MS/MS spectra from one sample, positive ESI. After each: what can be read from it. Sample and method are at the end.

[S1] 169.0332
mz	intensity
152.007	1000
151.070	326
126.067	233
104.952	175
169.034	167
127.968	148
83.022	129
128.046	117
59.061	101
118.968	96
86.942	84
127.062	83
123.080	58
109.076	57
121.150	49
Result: C3H6N4NaO3+; most likely C3H6N4O3 as [M+Na]+. No structure assigned. Elutes at 535 s.
Possible structures for C3H6N4O3 [M+Na]+ (probability): Triuret, NC(=O)NC(=O)NC(N)=O, p=42%; none of these, p=58%
Peak assignments: 152.007 C3H3N3NaO3+; 169.034 precursor

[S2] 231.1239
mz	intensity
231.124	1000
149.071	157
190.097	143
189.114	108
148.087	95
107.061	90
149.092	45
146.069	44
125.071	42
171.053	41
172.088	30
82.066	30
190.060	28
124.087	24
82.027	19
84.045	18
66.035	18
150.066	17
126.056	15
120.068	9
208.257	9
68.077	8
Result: Ion formula C12H15N4O+; adduct and structure open. Elutes at 704 s.
Peak assignments: 66.035 C4H4N+; 82.066 C5H8N+; 84.045 C4H6NO+; 107.061 C6H7N2+; 124.087 C6H10N3+; 125.071 C6H9N2O+; 148.087 C8H10N3+; 149.071 C8H9N2O+; 150.066 C7H8N3O+; 172.088 C10H10N3+; 189.114 C10H13N4+; 231.124 precursor

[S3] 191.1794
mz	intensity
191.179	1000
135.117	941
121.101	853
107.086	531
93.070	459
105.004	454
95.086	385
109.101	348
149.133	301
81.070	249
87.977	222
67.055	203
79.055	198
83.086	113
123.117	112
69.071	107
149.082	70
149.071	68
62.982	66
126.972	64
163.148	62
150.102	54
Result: Ion formula C14H23+; adduct and structure open. Elutes at 503 s.
Peak assignments: 67.055 C5H7+; 69.071 C5H9+; 79.055 C6H7+; 81.070 C6H9+; 83.086 C6H11+; 93.070 C7H9+; 95.086 C7H11+; 107.086 C8H11+; 109.101 C8H13+; 121.101 C9H13+; 123.117 C9H15+; 135.117 C10H15+; 149.133 C11H17+; 163.148 C12H19+; 191.179 precursor

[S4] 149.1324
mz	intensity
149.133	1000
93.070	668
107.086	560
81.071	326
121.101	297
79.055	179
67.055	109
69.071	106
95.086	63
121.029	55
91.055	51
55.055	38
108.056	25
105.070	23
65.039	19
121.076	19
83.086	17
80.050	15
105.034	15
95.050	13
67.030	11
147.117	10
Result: Ion formula C11H17+; adduct and structure open. Elutes at 501 s.
Peak assignments: 55.055 C4H7+; 67.055 C5H7+; 69.071 C5H9+; 79.055 C6H7+; 81.071 C6H9+; 91.055 C7H7+; 93.070 C7H9+; 95.086 C7H11+; 107.086 C8H11+; 121.101 C9H13+; 149.133 precursor

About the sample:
Organism or sample type: Mus musculus
Instrument: Q Exactive
Preparation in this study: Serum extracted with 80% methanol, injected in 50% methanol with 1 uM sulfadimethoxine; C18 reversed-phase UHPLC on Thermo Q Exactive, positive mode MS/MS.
Extract: 80% methanol
Treatment: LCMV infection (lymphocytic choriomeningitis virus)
Method: C18 RP UHPLC, Q Exactive, positive mode
Material: blood serum
Data set: Lab Serum Samples 11122019
